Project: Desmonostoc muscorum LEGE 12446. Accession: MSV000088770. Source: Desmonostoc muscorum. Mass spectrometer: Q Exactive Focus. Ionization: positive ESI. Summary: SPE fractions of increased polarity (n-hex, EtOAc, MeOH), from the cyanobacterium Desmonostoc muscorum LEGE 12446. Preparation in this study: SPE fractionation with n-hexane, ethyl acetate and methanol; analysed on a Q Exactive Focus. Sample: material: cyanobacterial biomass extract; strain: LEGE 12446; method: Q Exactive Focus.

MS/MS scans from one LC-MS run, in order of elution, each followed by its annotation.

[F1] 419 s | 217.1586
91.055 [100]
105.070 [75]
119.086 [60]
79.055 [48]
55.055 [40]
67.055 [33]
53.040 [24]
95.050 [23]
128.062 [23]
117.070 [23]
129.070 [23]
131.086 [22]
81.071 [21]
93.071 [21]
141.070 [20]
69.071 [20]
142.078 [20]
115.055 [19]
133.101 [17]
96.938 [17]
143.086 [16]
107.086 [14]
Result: Composition C15H21O+; not identified further.
Peak formulas, by exact mass: 53.040 C4H5+; 55.055 C4H7+; 67.055 C5H7+; 69.071 C5H9+; 79.055 C6H7+; 81.071 C6H9+; 91.055 C7H7+; 93.071 C7H9+; 95.050 C6H7O+; 105.070 C8H9+; 107.086 C8H11+; 115.055 C9H7+; 117.070 C9H9+; 119.086 C9H11+ (loss of C6H10O); 128.062 C10H8+•; 129.070 C10H9+ (loss of C5H12O); 131.086 C10H11+ (loss of C5H10O); 133.101 C10H13+ (loss of C5H8O); 142.078 C11H10+•; 143.086 C11H11+ (loss of C4H10O)

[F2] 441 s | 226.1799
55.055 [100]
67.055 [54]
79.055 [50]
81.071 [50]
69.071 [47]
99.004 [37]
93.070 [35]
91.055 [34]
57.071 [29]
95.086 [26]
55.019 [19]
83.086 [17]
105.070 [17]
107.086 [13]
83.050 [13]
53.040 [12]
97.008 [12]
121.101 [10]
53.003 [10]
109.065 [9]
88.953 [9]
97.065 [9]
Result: Composition C13H24NO2+; not identified further.
Peak formulas, by exact mass: 53.003 C3HO+; 53.040 C4H5+; 55.019 C3H3O+; 55.055 C4H7+; 57.071 C4H9+; 67.055 C5H7+; 69.071 C5H9+; 79.055 C6H7+; 81.071 C6H9+; 83.050 C5H7O+; 83.086 C6H11+; 91.055 C7H7+; 93.070 C7H9+; 95.086 C7H11+; 97.065 C6H9O+; 105.070 C8H9+; 107.086 C8H11+; 109.065 C7H9O+; 121.101 C9H13+

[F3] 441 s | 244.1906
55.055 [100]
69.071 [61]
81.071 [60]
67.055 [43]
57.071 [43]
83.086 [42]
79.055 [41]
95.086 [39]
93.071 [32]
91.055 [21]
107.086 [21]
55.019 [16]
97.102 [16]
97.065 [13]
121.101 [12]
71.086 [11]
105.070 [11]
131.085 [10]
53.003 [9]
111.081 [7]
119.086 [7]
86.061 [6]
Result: Composition C13H26NO3+; not identified further.
Peak formulas, by exact mass: 53.003 C3HO+; 55.019 C3H3O+; 55.055 C4H7+; 57.071 C4H9+; 67.055 C5H7+; 69.071 C5H9+; 71.086 C5H11+; 79.055 C6H7+; 81.071 C6H9+; 83.086 C6H11+; 86.061 C4H8NO+; 91.055 C7H7+; 93.071 C7H9+; 95.086 C7H11+; 97.065 C6H9O+; 97.102 C7H13+; 105.070 C8H9+; 107.086 C8H11+; 111.081 C7H11O+; 119.086 C9H11+; 121.101 C9H13+

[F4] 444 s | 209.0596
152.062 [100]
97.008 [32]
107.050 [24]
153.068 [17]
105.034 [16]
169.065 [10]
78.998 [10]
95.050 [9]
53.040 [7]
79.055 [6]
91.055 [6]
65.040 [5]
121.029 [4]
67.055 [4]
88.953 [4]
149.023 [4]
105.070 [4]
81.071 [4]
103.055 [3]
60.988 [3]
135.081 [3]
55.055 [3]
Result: Composition C14H9O2+; not identified further.
Peak formulas, by exact mass: 105.034 C7H5O+; 121.029 C7H5O2+ (loss of C7H4); 152.062 C12H8+•

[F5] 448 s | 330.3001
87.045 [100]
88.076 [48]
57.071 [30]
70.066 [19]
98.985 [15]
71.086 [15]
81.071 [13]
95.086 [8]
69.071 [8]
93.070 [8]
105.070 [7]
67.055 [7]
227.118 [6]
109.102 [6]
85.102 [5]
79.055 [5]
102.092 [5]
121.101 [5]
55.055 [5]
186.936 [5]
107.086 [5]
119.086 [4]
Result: Composition C19H40NO3+; not identified further.
Peak formulas, by exact mass: 55.055 C4H7+; 57.071 C4H9+; 67.055 C5H7+; 69.071 C5H9+; 71.086 C5H11+; 79.055 C6H7+; 81.071 C6H9+; 85.102 C6H13+; 87.045 C4H7O2+; 93.070 C7H9+; 95.086 C7H11+; 105.070 C8H9+; 107.086 C8H11+; 109.102 C8H13+; 119.086 C9H11+; 121.101 C9H13+

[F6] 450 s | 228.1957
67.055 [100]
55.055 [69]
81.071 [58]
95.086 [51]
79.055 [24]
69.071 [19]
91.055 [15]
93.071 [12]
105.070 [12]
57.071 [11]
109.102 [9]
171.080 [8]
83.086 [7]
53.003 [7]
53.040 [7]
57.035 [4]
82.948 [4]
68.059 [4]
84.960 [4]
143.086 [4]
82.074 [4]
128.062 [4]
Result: Composition C13H26NO2+; not identified further.
Peak formulas, by exact mass: 53.003 C3HO+; 53.040 C4H5+; 55.055 C4H7+; 57.035 C3H5O+; 57.071 C4H9+; 67.055 C5H7+; 69.071 C5H9+; 79.055 C6H7+; 81.071 C6H9+; 83.086 C6H11+; 91.055 C7H7+; 93.071 C7H9+; 95.086 C7H11+; 105.070 C8H9+; 109.102 C8H13+

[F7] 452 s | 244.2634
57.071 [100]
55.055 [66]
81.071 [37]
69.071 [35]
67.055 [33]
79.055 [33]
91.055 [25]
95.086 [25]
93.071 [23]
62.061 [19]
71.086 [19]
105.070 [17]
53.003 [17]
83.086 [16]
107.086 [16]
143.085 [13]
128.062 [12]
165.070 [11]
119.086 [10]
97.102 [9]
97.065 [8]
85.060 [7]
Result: C15H34NO+; most likely C15H30O as [M+NH4]+. No structure assigned.
Peak formulas, by exact mass: 55.055 C4H7+; 57.071 C4H9+; 67.055 C5H7+; 69.071 C5H9+; 71.086 C5H11+; 81.071 C6H9+; 83.086 C6H11+; 95.086 C7H11+; 97.102 C7H13+

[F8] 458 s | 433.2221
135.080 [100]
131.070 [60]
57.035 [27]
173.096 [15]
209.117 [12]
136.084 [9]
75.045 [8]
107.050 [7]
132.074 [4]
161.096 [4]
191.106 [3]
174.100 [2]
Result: C24H33O7+; most likely C24H32O7 as [M+H]+. No structure assigned. Likely class: Benzene and substituted derivatives.
Candidates for C24H32O7 [M+H]+, with the chance of each: 0.17 CCC(=O)OCC(O)COc1ccc(C(C)(C)c2ccc(OCC(O)CO)cc2)cc1 (in silico); 0.83 not listed
Peak formulas, by exact mass: 57.035 C3H5O+; 75.045 C3H7O2+; 107.050 C7H7O+; 131.070 C6H11O3+; 135.080 C9H11O+

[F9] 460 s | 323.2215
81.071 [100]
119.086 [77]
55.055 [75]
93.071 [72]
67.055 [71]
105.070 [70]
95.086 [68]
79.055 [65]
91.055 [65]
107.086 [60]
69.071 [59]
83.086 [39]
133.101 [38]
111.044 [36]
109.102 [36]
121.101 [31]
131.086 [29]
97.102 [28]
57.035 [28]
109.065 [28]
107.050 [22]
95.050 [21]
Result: Composition C19H31O4+; not identified further.
Peak formulas, by exact mass: 55.055 C4H7+; 57.035 C3H5O+; 67.055 C5H7+; 69.071 C5H9+; 79.055 C6H7+; 81.071 C6H9+; 83.086 C6H11+; 91.055 C7H7+; 93.071 C7H9+; 95.050 C6H7O+; 95.086 C7H11+; 97.102 C7H13+; 105.070 C8H9+; 107.050 C7H7O+; 107.086 C8H11+; 109.065 C7H9O+; 109.102 C8H13+; 111.044 C6H7O2+; 119.086 C9H11+; 121.101 C9H13+; 131.086 C10H11+; 133.101 C10H13+

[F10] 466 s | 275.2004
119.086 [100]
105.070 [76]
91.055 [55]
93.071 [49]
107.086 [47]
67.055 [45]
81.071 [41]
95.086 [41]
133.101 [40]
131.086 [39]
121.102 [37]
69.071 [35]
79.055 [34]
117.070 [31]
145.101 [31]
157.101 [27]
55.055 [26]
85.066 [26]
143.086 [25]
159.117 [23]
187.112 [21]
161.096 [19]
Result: Composition C18H27O2+; not identified further. Likely class: Fatty Acyls.
Peak formulas, by exact mass: 55.055 C4H7+; 67.055 C5H7+; 69.071 C5H9+; 79.055 C6H7+; 81.071 C6H9+; 85.066 C5H9O+; 91.055 C7H7+; 93.071 C7H9+; 95.086 C7H11+; 105.070 C8H9+; 107.086 C8H11+; 117.070 C9H9+; 119.086 C9H11+; 121.102 C9H13+; 131.086 C10H11+; 133.101 C10H13+; 143.086 C11H11+; 145.101 C11H13+; 161.096 C11H13O+; 187.112 C13H15O+ (loss of C5H12O)

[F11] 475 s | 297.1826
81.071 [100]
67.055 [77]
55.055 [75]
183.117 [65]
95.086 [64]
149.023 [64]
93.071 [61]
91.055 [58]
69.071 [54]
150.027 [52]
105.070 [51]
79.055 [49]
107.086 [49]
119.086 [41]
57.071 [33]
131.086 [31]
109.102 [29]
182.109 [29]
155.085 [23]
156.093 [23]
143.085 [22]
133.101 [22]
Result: Composition C18H26NaO2+; not identified further. This ion alone may not settle the call.
Peak formulas, by exact mass: 55.055 C4H7+; 57.071 C4H9+; 67.055 C5H7+; 69.071 C5H9+; 79.055 C6H7+; 81.071 C6H9+; 91.055 C7H7+; 93.071 C7H9+; 95.086 C7H11+; 105.070 C8H9+; 107.086 C8H11+; 109.102 C8H13+; 119.086 C9H11+; 131.086 C10H11+; 133.101 C10H13+; 156.093 C12H12+•

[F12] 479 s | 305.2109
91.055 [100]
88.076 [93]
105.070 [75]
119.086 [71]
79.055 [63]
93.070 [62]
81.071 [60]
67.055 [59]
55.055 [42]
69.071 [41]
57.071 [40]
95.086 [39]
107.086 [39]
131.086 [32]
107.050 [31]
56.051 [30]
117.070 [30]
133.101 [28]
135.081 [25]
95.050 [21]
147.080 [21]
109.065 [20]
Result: Composition C19H29O3+; not identified further.
Peak formulas, by exact mass: 55.055 C4H7+; 57.071 C4H9+; 67.055 C5H7+; 69.071 C5H9+; 79.055 C6H7+; 81.071 C6H9+; 91.055 C7H7+; 93.070 C7H9+; 95.050 C6H7O+; 95.086 C7H11+; 105.070 C8H9+; 107.050 C7H7O+; 107.086 C8H11+; 109.065 C7H9O+; 117.070 C9H9+; 119.086 C9H11+; 131.086 C10H11+; 133.101 C10H13+; 135.081 C9H11O+

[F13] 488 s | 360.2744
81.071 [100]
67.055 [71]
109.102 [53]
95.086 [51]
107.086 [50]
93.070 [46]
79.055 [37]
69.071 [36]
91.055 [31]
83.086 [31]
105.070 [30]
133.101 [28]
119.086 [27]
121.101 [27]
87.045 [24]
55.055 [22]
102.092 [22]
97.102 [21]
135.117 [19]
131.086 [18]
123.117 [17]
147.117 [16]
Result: Composition C19H38NO5+; not identified further. Likely class: Fatty Acyls.
Peak formulas, by exact mass: 55.055 C4H7+; 67.055 C5H7+; 69.071 C5H9+; 79.055 C6H7+; 81.071 C6H9+; 83.086 C6H11+; 87.045 C4H7O2+; 91.055 C7H7+; 93.070 C7H9+; 95.086 C7H11+; 97.102 C7H13+; 105.070 C8H9+; 107.086 C8H11+; 109.102 C8H13+; 119.086 C9H11+; 121.101 C9H13+; 123.117 C9H15+; 131.086 C10H11+; 133.101 C10H13+; 147.117 C11H15+

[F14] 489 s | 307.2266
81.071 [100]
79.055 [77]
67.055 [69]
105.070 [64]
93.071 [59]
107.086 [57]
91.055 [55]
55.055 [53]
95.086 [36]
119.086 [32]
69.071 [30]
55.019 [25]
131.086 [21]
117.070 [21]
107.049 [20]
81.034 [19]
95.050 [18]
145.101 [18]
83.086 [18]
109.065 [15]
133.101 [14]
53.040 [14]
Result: Composition C19H31O3+; not identified further.
Peak formulas, by exact mass: 53.040 C4H5+; 55.019 C3H3O+; 55.055 C4H7+; 67.055 C5H7+; 69.071 C5H9+; 79.055 C6H7+; 81.034 C5H5O+; 81.071 C6H9+; 83.086 C6H11+; 91.055 C7H7+; 93.071 C7H9+; 95.050 C6H7O+; 95.086 C7H11+; 105.070 C8H9+; 107.049 C7H7O+; 107.086 C8H11+; 109.065 C7H9O+; 117.070 C9H9+; 119.086 C9H11+; 131.086 C10H11+; 133.101 C10H13+

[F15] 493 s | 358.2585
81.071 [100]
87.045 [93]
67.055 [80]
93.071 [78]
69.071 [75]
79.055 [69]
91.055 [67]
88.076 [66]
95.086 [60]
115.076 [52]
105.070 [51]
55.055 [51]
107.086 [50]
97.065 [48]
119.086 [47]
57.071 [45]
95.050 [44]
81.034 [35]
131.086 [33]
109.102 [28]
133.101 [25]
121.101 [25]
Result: Composition C19H36NO5+; not identified further.
Peak formulas, by exact mass: 55.055 C4H7+; 57.071 C4H9+; 67.055 C5H7+; 69.071 C5H9+; 79.055 C6H7+; 81.034 C5H5O+; 81.071 C6H9+; 87.045 C4H7O2+; 91.055 C7H7+; 93.071 C7H9+; 95.050 C6H7O+; 95.086 C7H11+; 97.065 C6H9O+; 105.070 C8H9+; 107.086 C8H11+; 109.102 C8H13+; 115.076 C6H11O2+; 119.086 C9H11+; 121.101 C9H13+; 131.086 C10H11+; 133.101 C10H13+

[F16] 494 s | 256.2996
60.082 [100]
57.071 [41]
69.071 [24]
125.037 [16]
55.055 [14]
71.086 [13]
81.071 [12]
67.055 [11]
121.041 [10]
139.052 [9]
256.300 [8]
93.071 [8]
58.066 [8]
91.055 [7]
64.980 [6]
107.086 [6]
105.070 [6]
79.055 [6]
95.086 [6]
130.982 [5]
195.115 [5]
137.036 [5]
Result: Composition C17H38N+; not identified further.
Peak formulas, by exact mass: 55.055 C4H7+; 57.071 C4H9+; 69.071 C5H9+; 71.086 C5H11+; 256.300 C17H38N+ precursor

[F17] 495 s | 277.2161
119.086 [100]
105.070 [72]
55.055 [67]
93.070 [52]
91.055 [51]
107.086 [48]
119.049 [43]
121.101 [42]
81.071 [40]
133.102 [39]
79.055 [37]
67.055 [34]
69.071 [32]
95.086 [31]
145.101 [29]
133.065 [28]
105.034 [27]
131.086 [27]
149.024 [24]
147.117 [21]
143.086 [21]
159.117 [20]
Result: Composition C18H29O2+; not identified further.
Peak formulas, by exact mass: 55.055 C4H7+; 67.055 C5H7+; 69.071 C5H9+; 79.055 C6H7+; 81.071 C6H9+; 91.055 C7H7+; 93.070 C7H9+; 95.086 C7H11+; 105.034 C7H5O+; 105.070 C8H9+; 107.086 C8H11+; 119.049 C8H7O+; 119.086 C9H11+; 121.101 C9H13+; 131.086 C10H11+; 133.065 C9H9O+; 133.102 C10H13+; 143.086 C11H11+; 147.117 C11H15+; 159.117 C12H15+

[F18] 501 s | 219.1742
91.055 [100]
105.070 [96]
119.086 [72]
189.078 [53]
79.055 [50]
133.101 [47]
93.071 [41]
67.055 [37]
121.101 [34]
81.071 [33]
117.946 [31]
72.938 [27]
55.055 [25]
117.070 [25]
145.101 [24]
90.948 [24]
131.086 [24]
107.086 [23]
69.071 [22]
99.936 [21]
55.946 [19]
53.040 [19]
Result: Composition C15H23O+; not identified further.
Peak formulas, by exact mass: 53.040 C4H5+; 55.055 C4H7+; 67.055 C5H7+; 69.071 C5H9+; 79.055 C6H7+; 81.071 C6H9+; 91.055 C7H7+; 93.071 C7H9+; 105.070 C8H9+; 107.086 C8H11+; 117.070 C9H9+; 119.086 C9H11+; 121.101 C9H13+ (loss of C6H10O); 131.086 C10H11+ (loss of C5H12O); 133.101 C10H13+ (loss of C5H10O); 145.101 C11H13+ (loss of C4H10O)

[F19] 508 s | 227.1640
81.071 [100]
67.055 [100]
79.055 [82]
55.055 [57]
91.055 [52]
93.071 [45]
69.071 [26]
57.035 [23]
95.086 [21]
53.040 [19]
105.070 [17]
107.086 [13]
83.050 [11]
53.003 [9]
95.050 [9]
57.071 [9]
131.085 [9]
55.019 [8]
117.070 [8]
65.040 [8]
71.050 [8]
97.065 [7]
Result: C13H23O3+; most likely C13H22O3 as [M+H]+. No structure assigned.
Peak formulas, by exact mass: 53.003 C3HO+; 53.040 C4H5+; 55.019 C3H3O+; 55.055 C4H7+; 57.035 C3H5O+; 57.071 C4H9+; 65.040 C5H5+; 67.055 C5H7+; 69.071 C5H9+; 71.050 C4H7O+; 79.055 C6H7+; 81.071 C6H9+; 83.050 C5H7O+; 91.055 C7H7+; 93.071 C7H9+; 95.050 C6H7O+; 95.086 C7H11+; 97.065 C6H9O+; 105.070 C8H9+; 107.086 C8H11+; 117.070 C9H9+; 131.085 C10H11+ (loss of C3H12O3)

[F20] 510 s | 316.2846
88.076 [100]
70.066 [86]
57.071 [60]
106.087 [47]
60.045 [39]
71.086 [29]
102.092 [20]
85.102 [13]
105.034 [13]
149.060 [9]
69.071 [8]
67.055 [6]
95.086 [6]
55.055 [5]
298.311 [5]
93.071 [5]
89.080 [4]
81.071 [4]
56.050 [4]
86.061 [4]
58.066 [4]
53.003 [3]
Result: Composition C18H38NO3+; not identified further.
Peak formulas, by exact mass: 55.055 C4H7+; 57.071 C4H9+; 67.055 C5H7+; 69.071 C5H9+; 71.086 C5H11+; 81.071 C6H9+; 85.102 C6H13+; 93.071 C7H9+; 95.086 C7H11+

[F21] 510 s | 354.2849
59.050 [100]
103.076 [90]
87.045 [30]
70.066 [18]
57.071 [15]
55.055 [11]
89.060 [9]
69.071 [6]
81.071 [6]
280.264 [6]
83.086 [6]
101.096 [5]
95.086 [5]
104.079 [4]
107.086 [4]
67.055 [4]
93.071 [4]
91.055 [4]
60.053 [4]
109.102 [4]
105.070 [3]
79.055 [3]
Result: C17H40NO6+; most likely C17H36O6 as [M+NH4]+. No structure assigned. Likely class: Organooxygen compounds.
Candidates for C17H36O6 [M+NH4]+, with the chance of each: 0.42 CCCCOCCOCCOCOCCOCCOCCCC; 0.58 not listed
Peak formulas, by exact mass: 55.055 C4H7+; 57.071 C4H9+; 59.050 C3H7O+; 67.055 C5H7+; 69.071 C5H9+; 81.071 C6H9+; 83.086 C6H11+; 87.045 C4H7O2+; 89.060 C4H9O2+; 95.086 C7H11+; 101.096 C6H13O+; 103.076 C5H11O2+; 107.086 C8H11+

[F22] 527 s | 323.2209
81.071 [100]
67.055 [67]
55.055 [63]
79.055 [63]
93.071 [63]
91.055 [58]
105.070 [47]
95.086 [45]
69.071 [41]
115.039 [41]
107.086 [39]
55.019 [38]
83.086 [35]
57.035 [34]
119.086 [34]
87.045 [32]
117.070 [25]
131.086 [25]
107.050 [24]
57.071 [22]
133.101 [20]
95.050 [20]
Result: Composition C19H31O4+; not identified further.
Peak formulas, by exact mass: 55.019 C3H3O+; 55.055 C4H7+; 57.035 C3H5O+; 57.071 C4H9+; 67.055 C5H7+; 69.071 C5H9+; 79.055 C6H7+; 81.071 C6H9+; 83.086 C6H11+; 87.045 C4H7O2+; 91.055 C7H7+; 93.071 C7H9+; 95.050 C6H7O+; 95.086 C7H11+; 105.070 C8H9+; 107.050 C7H7O+; 107.086 C8H11+; 115.039 C5H7O3+; 117.070 C9H9+; 119.086 C9H11+; 131.086 C10H11+; 133.101 C10H13+

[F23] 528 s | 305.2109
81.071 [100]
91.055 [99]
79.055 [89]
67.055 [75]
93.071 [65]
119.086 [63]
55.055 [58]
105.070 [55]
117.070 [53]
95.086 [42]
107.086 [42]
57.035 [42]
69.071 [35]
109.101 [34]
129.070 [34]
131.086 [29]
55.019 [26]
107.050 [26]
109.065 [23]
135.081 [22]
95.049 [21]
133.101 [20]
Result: Composition C19H29O3+; not identified further.
Peak formulas, by exact mass: 55.019 C3H3O+; 55.055 C4H7+; 57.035 C3H5O+; 67.055 C5H7+; 69.071 C5H9+; 79.055 C6H7+; 81.071 C6H9+; 91.055 C7H7+; 93.071 C7H9+; 95.049 C6H7O+; 95.086 C7H11+; 105.070 C8H9+; 107.050 C7H7O+; 107.086 C8H11+; 109.065 C7H9O+; 109.101 C8H13+; 117.070 C9H9+; 119.086 C9H11+; 129.070 C10H9+; 131.086 C10H11+; 133.101 C10H13+; 135.081 C9H11O+

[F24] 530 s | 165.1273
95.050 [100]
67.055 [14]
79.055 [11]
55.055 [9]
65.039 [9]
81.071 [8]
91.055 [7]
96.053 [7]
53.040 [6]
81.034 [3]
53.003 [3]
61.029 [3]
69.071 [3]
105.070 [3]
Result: Composition C11H17O+; not identified further.
Peak formulas, by exact mass: 53.040 C4H5+; 55.055 C4H7+; 65.039 C5H5+; 67.055 C5H7+ (loss of C6H10O); 79.055 C6H7+ (loss of C5H10O); 81.071 C6H9+ (loss of C5H8O); 91.055 C7H7+ (loss of C4H10O); 95.050 C6H7O+ (loss of C5H10)

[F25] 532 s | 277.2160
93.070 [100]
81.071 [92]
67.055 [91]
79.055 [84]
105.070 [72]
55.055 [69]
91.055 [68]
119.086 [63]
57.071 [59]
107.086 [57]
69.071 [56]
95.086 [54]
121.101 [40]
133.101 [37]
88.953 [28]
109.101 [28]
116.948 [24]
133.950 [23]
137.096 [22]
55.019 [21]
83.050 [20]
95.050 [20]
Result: Composition C18H29O2+; not identified further.
Peak formulas, by exact mass: 55.019 C3H3O+; 55.055 C4H7+; 57.071 C4H9+; 67.055 C5H7+; 69.071 C5H9+; 79.055 C6H7+; 81.071 C6H9+; 83.050 C5H7O+; 91.055 C7H7+; 93.070 C7H9+; 95.050 C6H7O+; 95.086 C7H11+; 105.070 C8H9+; 107.086 C8H11+; 109.101 C8H13+; 119.086 C9H11+; 121.101 C9H13+; 133.101 C10H13+
